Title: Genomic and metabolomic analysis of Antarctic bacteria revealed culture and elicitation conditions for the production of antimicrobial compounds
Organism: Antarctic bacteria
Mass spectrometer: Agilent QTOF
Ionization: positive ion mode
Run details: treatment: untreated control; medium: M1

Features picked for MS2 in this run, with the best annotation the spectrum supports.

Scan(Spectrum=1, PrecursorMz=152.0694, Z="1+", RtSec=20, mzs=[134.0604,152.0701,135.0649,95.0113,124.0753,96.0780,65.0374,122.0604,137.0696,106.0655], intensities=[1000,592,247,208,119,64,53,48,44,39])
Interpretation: Ion formula C8H10NO2+; adduct and structure open. (p = 0.91).
Peaks: 65.0374 C5H5+ (loss of C3H5NO2); 95.0113 C5H3O2+ (loss of C3H7N); 122.0604 C7H8NO+ (loss of CH2O); 124.0753 C7H10NO+ (loss of CO); 134.0604 C8H8NO+ (loss of H2O); 152.0701 C8H10NO2+ precursor

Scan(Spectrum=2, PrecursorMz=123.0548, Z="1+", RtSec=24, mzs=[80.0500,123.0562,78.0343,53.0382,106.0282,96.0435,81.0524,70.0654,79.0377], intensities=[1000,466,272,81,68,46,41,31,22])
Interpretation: Neutral formula C6H6N2O ([M+H]+); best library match Nicotinamide, SMILES N=C(O)c1cccnc1.
Peaks: 53.0382 C4H5+ (loss of C2H2N2O); 78.0343 C5H4N+ (loss of CH3NO); 80.0500 C5H6N+ (loss of HNCO); 96.0435 C5H6NO+ (loss of HCN); 106.0282 C6H4NO+ (loss of NH3); 123.0562 C6H7N2O+ precursor

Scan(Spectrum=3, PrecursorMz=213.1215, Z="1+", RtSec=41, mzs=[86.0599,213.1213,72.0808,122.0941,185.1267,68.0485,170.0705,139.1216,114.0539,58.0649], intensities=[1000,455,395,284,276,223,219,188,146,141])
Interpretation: C10H17N2O3+; most likely C10H16N2O3 as [M+H]+. No structure assigned. (p = 0.97).
Peaks: 58.0649 C3H8N+; 68.0485 C4H6N+; 72.0808 C4H10N+; 86.0599 C4H8NO+; 114.0539 C5H8NO2+ (loss of C5H9NO); 139.1216 C8H15N2+ (loss of C2H2O3); 185.1267 C9H17N2O2+ (loss of CO); 213.1213 C10H17N2O3+ precursor
Structure candidates for C10H16N2O3 [M+H]+, most likely first: CC(C)C1NC(=O)C2CC(O)CN2C1=O (48%); CC(C)C1NC(=O)C2C(O)CCN2C1=O (6%); other (46%)
